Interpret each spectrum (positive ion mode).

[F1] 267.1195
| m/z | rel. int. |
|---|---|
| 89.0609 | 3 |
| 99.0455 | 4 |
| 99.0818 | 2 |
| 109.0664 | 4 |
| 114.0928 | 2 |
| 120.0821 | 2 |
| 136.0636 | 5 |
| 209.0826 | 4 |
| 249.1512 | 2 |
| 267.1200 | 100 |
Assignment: Not annotated. tR 69 s.

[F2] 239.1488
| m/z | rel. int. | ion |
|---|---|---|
| 89.0603 | 100 | C4H9O2+ |
| 91.0557 | 8 |  |
| 95.0498 | 6 | C6H7O+ |
| 99.0445 | 6 | C5H7O2+ |
| 123.0806 | 6 | C8H11O+ |
| 133.0860 | 43 |  |
| 157.0498 | 7 |  |
| 177.1123 | 7 | C8H17O4+ (C2H6O2 lost) |
| 195.1226 | 37 | C8H19O5+ (C2H4O lost) |
| 216.0544 | 8 |  |
Assignment: Composition C10H23O6+; not identified further. May be an in-source fragment. tR 71 s.

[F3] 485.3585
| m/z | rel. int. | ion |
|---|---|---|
| 84.0813 | 7 | C5H10N+ |
| 102.0918 | 95 | C5H12NO+ |
| 103.0952 | 6 |  |
| 123.1169 | 7 | C9H15+ |
| 128.1070 | 7 | C7H14NO+ |
| 184.1696 | 38 | C11H22NO+ |
| 202.1072 | 7 | C9H16NO4+ |
| 302.1961 | 13 | C15H28NO5+ |
| 385.2693 | 7 | C20H37N2O5+ |
| 485.3584 | 100 | precursor |
Assignment: C26H49N2O6+; most likely C26H48N2O6 as [M+H]+. No structure assigned. tR 69 s.
Possible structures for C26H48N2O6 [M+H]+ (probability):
CC1(C)CC(OC(=O)CCC(=O)OC2CC(C)(C)N(CCO)C(C)(C)C2)CC(C)(C)N1CCO (0.49)
CCON1C(C)(C)CC(OC(=O)CCC(=O)OC2CC(C)(C)N(OCC)C(C)(C)C2)CC1(C)C (0.05)
none of these (0.46)

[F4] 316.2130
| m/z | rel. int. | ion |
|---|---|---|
| 85.0654 | 6 | C5H9O+ |
| 87.0446 | 47 | C4H7O2+ |
| 102.0917 | 5 | C5H12NO+ |
| 115.0393 | 5 | C5H7O3+ |
| 159.0652 | 19 | C7H11O4+ |
| 175.0966 | 12 | C8H15O4+ |
| 176.0914 | 20 | C7H14NO4+ |
| 216.1230 | 85 | C10H18NO4+ |
| 217.1265 | 12 |  |
| 316.2116 | 100 | precursor |
Assignment: C16H30NO5+; most likely C16H29NO5 as [M+H]+. No structure assigned. tR 72 s.
Possible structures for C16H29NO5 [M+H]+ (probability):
COC(=O)CCC(=O)OCCN1C(C)(C)CC(O)CC1(C)C (0.49)
C=C(CC(=O)OC)OOCCN1C(C)(C)CC(O)CC1(C)C (0.06)
COC(=O)CCC(=O)OCCN1C(C)(C)CCC(O)C1(C)C (0.03)
none of these (0.42)

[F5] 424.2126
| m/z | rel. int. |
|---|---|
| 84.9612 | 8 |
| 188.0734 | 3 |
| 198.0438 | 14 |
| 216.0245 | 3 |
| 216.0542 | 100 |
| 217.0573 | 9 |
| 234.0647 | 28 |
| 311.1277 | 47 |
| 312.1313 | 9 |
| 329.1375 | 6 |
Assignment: Unknown. tR 66 s.

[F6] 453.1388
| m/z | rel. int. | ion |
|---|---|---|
| 85.0299 | 13 |  |
| 123.0443 | 45 | C7H7O2+ |
| 127.0398 | 4 |  |
| 139.0390 | 100 | C7H7O3+ |
| 140.0441 | 9 |  |
| 147.0458 | 13 |  |
| 151.0405 | 8 |  |
| 165.0544 | 18 | C9H9O3+ |
| 213.1266 | 10 |  |
| 291.0859 | 21 | C15H15O6+ |
Assignment: C21H25O11+; most likely C21H24O11 as [M+H]+. No structure assigned. Likely class: Flavonoids. tR 67 s.
Possible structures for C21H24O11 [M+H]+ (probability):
Catechin 7-O-glucopyranoside, OCC1OC(Oc2cc(O)c3c(c2)OC(c2ccc(O)c(O)c2)C(O)C3)C(O)C(O)C1O (0.50)
Catechin-5-O-glucoside, OCC1OC(Oc2cc(O)cc3c2CC(O)C(c2ccc(O)c(O)c2)O3)C(O)C(O)C1O (0.17)
Catechin 4'-O-glucopyranoside, OCC1OC(Oc2ccc(C3Oc4cc(O)cc(O)c4CC3O)cc2O)C(O)C(O)C1O (0.07)
Catechin 3'-glucoside, OCC1OC(Oc2cc(C3Oc4cc(O)cc(O)c4CC3O)ccc2O)C(O)C(O)C1O (0.05)
none of these (0.21)

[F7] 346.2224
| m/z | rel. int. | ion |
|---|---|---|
| 81.0705 | 5 | C6H9+ |
| 84.0813 | 4 |  |
| 102.0917 | 100 | C5H12NO+ |
| 103.0950 | 6 |  |
| 123.1170 | 19 | C9H15+ |
| 128.1071 | 4 | C7H14NO+ |
| 145.0495 | 5 | C6H9O4+ |
| 184.1696 | 2 |  |
| 346.2221 | 54 | precursor |
Assignment: Composition C17H32NO6+; not identified further. tR 73 s.

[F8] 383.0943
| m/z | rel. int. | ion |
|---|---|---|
| 85.0295 | 3 | C4H5O2+ |
| 104.1082 | 2 |  |
| 114.0923 | 6 |  |
| 120.0462 | 2 |  |
| 181.0853 | 4 | C10H13O3+ |
| 185.0423 | 18 | C6H10NaO5+ |
| 221.0448 | 10 | C11H9O5+ |
| 225.1112 | 5 |  |
| 243.0559 | 2 |  |
| 383.0945 | 100 | precursor |
Assignment: C15H20NaO10+; most likely C15H20O10 as [M+Na]+. No structure assigned. tR 68 s.

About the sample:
Listed for the study as a whole: Homo sapiens, environmental samples
Mass spectrometer: Orbitrap (Q-Exactive)
Preparation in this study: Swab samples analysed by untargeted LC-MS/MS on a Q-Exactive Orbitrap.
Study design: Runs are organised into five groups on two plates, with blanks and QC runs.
Material: swab
